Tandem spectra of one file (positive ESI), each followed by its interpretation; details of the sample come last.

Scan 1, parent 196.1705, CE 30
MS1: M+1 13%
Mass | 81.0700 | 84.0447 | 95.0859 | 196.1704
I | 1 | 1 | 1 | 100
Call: The ion is C12H22NO+. Confidence 1.00. Retention 5.4 min.
Peaks:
m/z 81.0700 C6H9+
m/z 84.0447 C4H6NO+
m/z 95.0859 C7H11+
m/z 196.1704 C12H22NO+ precursor

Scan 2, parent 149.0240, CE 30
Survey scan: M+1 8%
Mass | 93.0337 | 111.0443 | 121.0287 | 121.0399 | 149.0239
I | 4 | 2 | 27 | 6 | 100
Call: The ion is C8H5O3+. Possibly formed in the source. Confidence 1.00. Retention 5.4 min.
Peaks:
m/z 93.0337 C6H5O+ (loss of C2O2)
m/z 121.0287 C7H5O2+ (loss of CO)
m/z 149.0239 C8H5O3+ precursor

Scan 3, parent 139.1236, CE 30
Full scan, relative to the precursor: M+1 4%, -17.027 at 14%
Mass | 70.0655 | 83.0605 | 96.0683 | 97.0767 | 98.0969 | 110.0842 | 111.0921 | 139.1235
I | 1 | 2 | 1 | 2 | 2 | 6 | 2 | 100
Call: The ion is C8H15N2+. Confidence 0.99. Retention 5.4 min.
Peaks:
m/z 70.0655 C4H8N+ (loss of C4H7N)
m/z 83.0605 C4H7N2+ (loss of C4H8)
m/z 97.0767 C5H9N2+ (loss of C3H6)
m/z 98.0969 C6H12N+ (loss of C2H3N)
m/z 111.0921 C6H11N2+ (loss of C2H4)
m/z 139.1235 C8H15N2+ precursor

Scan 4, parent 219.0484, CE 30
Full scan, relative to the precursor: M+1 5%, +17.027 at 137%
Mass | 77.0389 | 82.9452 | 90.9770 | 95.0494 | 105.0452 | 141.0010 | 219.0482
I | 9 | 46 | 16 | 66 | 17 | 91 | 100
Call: [M+H]+ of C12H10O2S: Diphenylsulfone, O=S(=O)(c1ccccc1)c1ccccc1. Likely class: Benzene and substituted derivatives. Confidence 0.91. Retention 5.4 min.
Chance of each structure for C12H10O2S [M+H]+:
Diphenylsulfone, O=S(=O)(c1ccccc1)c1ccccc1: 0.91
something else: 0.09
Peaks:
m/z 77.0389 C6H5+ phenyl
m/z 95.0494 C6H7O+
m/z 141.0010 C6H5O2S+ (*S(=O)(=O)c1ccccc1)
m/z 219.0482 C12H11O2S+ precursor

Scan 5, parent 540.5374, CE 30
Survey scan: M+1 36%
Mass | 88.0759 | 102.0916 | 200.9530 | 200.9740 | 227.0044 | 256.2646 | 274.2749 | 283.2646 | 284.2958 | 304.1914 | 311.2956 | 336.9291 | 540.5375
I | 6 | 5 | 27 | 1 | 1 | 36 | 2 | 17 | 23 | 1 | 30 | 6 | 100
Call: The ion is C34H70NO3+. Confidence 0.99. Retention 5.4 min.
Peaks:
m/z 88.0759 C4H10NO+
m/z 102.0916 C5H12NO+
m/z 256.2646 C16H34NO+
m/z 274.2749 C16H36NO2+
m/z 283.2646 C18H35O2+
m/z 284.2958 C18H38NO+
m/z 311.2956 C20H39O2+
m/z 540.5375 C34H70NO3+ precursor

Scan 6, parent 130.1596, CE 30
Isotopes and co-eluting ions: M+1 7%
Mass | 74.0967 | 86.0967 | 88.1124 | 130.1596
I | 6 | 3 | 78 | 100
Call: The ion is C8H20N+. Likely class: Organonitrogen compounds. Confidence 1.00. Retention 5.4 min.
Peaks:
m/z 74.0967 C4H12N+ (loss of C4H8)
m/z 88.1124 C5H14N+ (loss of C3H6)
m/z 130.1596 C8H20N+ precursor

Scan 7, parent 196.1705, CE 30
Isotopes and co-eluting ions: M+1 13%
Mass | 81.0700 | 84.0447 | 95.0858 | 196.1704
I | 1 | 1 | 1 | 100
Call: The ion is C12H22NO+. Confidence 1.00. Retention 5.4 min.
Peaks:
m/z 81.0700 C6H9+
m/z 84.0447 C4H6NO+
m/z 95.0858 C7H11+
m/z 196.1704 C12H22NO+ precursor

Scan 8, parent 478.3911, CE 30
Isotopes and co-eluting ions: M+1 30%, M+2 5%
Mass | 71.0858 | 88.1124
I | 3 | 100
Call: The ion is C29H52NO4+. Likely class: Steroids and steroid derivatives. Confidence 0.92. Retention 5.4 min.
Peaks:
m/z 88.1124 C5H14N+

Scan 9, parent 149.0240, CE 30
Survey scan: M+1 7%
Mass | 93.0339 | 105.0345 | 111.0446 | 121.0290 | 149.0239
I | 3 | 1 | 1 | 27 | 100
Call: The ion is C8H5O3+. Possibly formed in the source. Confidence 1.00. Retention 5.5 min.
Peaks:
m/z 93.0339 C6H5O+ (loss of C2O2)
m/z 121.0290 C7H5O2+ (loss of CO)
m/z 149.0239 C8H5O3+ precursor

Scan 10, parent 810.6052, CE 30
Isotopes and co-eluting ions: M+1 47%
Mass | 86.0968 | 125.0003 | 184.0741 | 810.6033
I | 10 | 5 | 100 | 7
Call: Ion C46H85NO8P+, likely [M+H]+ of C46H84NO8P; structure open. Likely class: Glycerophospholipids. Confidence 0.93. Retention 5.5 min.
Peaks:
m/z 86.0968 C5H12N+
m/z 125.0003 C2H6O4P+
m/z 184.0741 C5H15NO4P+
m/z 810.6033 C46H85NO8P+ precursor

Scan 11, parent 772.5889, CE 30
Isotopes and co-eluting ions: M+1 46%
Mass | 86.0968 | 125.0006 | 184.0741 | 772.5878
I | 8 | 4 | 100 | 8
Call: Ion C43H83NO8P+, likely [M+H]+ of C43H82NO8P; structure open. Confidence 0.99. Retention 5.5 min.
Peaks:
m/z 86.0968 C5H12N+
m/z 184.0741 C5H15NO4P+
m/z 772.5878 C43H83NO8P+ precursor

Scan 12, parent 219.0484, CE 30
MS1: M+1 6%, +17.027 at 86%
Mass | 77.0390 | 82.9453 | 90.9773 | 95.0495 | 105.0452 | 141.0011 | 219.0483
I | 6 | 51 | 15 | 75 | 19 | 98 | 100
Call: [M+H]+ of C12H10O2S: Diphenylsulfone, O=S(=O)(c1ccccc1)c1ccccc1. Likely class: Benzene and substituted derivatives. Confidence 0.91. Retention 5.5 min.
Chance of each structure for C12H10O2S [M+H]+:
Diphenylsulfone, O=S(=O)(c1ccccc1)c1ccccc1: 0.91
something else: 0.09
Peaks:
m/z 77.0390 C6H5+ phenyl
m/z 95.0495 C6H7O+
m/z 141.0011 C6H5O2S+ (*S(=O)(=O)c1ccccc1)
m/z 219.0483 C12H11O2S+ precursor

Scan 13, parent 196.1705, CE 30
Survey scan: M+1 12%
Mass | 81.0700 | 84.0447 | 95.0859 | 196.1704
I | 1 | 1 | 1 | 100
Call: The ion is C12H22NO+. Confidence 1.00. Retention 5.5 min.
Peaks:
m/z 81.0700 C6H9+
m/z 84.0447 C4H6NO+
m/z 95.0859 C7H11+
m/z 196.1704 C12H22NO+ precursor

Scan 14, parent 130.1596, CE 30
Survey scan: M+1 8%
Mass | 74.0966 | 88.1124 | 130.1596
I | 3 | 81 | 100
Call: The ion is C8H20N+. Likely class: Organonitrogen compounds. Confidence 1.00. Retention 5.5 min.
Peaks:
m/z 88.1124 C5H14N+ (loss of C3H6)
m/z 130.1596 C8H20N+ precursor

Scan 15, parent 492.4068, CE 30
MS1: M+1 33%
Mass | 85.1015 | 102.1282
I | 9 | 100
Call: Ion formula probably C30H54NO4+. Confidence 0.81. Retention 5.5 min.
Peaks:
m/z 85.1015 C6H13+

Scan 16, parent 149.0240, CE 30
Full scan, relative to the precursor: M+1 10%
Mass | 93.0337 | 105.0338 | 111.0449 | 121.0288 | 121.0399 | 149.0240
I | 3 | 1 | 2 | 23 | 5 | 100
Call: The ion is C8H5O3+. Possibly formed in the source. Confidence 1.00. Retention 5.5 min.
Peaks:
m/z 93.0337 C6H5O+ (loss of C2O2)
m/z 105.0338 C7H5O+ (loss of CO2)
m/z 121.0288 C7H5O2+ (loss of CO)
m/z 149.0240 C8H5O3+ precursor

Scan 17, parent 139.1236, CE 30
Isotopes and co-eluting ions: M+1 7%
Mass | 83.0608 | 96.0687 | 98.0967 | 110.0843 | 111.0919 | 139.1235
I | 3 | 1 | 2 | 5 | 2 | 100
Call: The ion is C8H15N2+. Confidence 1.00. Retention 5.5 min.
Peaks:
m/z 83.0608 C4H7N2+ (loss of C4H8)
m/z 98.0967 C6H12N+ (loss of C2H3N)
m/z 111.0919 C6H11N2+ (loss of C2H4)
m/z 139.1235 C8H15N2+ precursor

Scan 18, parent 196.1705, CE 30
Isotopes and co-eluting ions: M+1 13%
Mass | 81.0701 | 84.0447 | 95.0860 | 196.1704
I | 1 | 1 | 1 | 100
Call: The ion is C12H22NO+. Confidence 1.00. Retention 5.5 min.
Peaks:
m/z 81.0701 C6H9+
m/z 84.0447 C4H6NO+
m/z 95.0860 C7H11+
m/z 196.1704 C12H22NO+ precursor

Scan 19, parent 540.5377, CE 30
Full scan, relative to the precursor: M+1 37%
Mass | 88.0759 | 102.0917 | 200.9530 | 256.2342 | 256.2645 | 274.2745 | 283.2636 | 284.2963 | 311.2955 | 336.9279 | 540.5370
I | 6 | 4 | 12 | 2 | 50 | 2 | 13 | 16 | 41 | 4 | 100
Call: The ion is C34H70NO3+. Confidence 0.99. Retention 5.5 min.
Peaks:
m/z 88.0759 C4H10NO+
m/z 102.0917 C5H12NO+
m/z 256.2645 C16H34NO+
m/z 283.2636 C18H35O2+
m/z 284.2963 C18H38NO+
m/z 311.2955 C20H39O2+
m/z 540.5370 C34H70NO3+ precursor

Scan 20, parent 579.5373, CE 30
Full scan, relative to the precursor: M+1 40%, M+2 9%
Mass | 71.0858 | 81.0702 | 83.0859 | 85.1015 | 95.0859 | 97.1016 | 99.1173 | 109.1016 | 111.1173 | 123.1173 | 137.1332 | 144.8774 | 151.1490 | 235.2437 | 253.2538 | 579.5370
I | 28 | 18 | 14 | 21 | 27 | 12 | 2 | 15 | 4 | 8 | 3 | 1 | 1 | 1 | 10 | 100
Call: The ion is C37H71O4+. Likely class: Glycerolipids. Confidence 0.99. Retention 5.5 min.
Peaks:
m/z 71.0858 C5H11+
m/z 81.0702 C6H9+
m/z 83.0859 C6H11+
m/z 85.1015 C6H13+
m/z 95.0859 C7H11+
m/z 97.1016 C7H13+
m/z 99.1173 C7H15+
m/z 109.1016 C8H13+
m/z 111.1173 C8H15+
m/z 123.1173 C9H15+
m/z 137.1332 C10H17+
m/z 151.1490 C11H19+
m/z 235.2437 C17H31+
m/z 253.2538 C17H33O+
m/z 579.5370 C37H71O4+ precursor

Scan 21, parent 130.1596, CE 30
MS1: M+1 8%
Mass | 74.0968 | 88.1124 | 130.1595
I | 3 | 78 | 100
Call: The ion is C8H20N+. Confidence 1.00. Retention 5.5 min.
Peaks:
m/z 74.0968 C4H12N+ (loss of C4H8)
m/z 88.1124 C5H14N+ (loss of C3H6)
m/z 130.1595 C8H20N+ precursor

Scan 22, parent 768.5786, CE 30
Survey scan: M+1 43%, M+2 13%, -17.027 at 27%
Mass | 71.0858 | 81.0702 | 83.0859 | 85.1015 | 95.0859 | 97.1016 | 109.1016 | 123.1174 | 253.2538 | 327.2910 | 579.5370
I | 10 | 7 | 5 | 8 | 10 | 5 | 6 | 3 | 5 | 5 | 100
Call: Lipid: PG 34:0 (C40H79O10P, [M+NH4]+). Sum composition; the individual chains are not resolved. Retention 5.5 min.
Peaks:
m/z 71.0858 C5H11+
m/z 81.0702 C6H9+
m/z 83.0859 C6H11+
m/z 85.1015 C6H13+
m/z 95.0859 C7H11+
m/z 97.1016 C7H13+
m/z 109.1016 C8H13+
m/z 253.2538 C17H33O+
m/z 327.2910 C20H39O3+
m/z 579.5370 C37H71O4+

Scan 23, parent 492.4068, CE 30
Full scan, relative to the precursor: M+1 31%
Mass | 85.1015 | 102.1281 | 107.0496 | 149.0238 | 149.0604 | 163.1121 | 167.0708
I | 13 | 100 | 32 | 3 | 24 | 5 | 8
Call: Ion formula probably C30H54NO4+. Confidence 0.73. Retention 5.5 min.
Peaks:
m/z 85.1015 C6H13+
m/z 102.1281 C6H16N+
m/z 107.0496 C7H7O+
m/z 149.0604 C9H9O2+
m/z 163.1121 C11H15O+
m/z 167.0708 C9H11O3+

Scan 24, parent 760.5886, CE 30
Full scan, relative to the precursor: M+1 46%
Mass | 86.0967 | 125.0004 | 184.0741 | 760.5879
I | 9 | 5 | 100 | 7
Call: Ion C42H83NO8P+, likely [M+H]+ of C42H82NO8P; structure open. Likely class: Glycerophospholipids. Confidence 0.94. Retention 5.5 min.
Peaks:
m/z 86.0967 C5H12N+
m/z 125.0004 C2H6O4P+
m/z 184.0741 C5H15NO4P+
m/z 760.5879 C42H83NO8P+ precursor

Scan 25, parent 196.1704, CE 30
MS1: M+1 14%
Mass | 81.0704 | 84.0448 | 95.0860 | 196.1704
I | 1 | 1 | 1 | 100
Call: The ion is C12H22NO+. Confidence 1.00. Retention 5.6 min.
Peaks:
m/z 81.0704 C6H9+
m/z 84.0448 C4H6NO+
m/z 95.0860 C7H11+
m/z 196.1704 C12H22NO+ precursor

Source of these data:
Acquired on: Thermo Q Exactive Plus Orbitrap
Study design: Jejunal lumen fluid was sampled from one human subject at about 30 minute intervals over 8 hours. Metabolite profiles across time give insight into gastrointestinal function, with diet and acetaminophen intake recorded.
Method: CSH, positive mode
Run type: pooled QC
Sample metadata: material: Jejunum
Title: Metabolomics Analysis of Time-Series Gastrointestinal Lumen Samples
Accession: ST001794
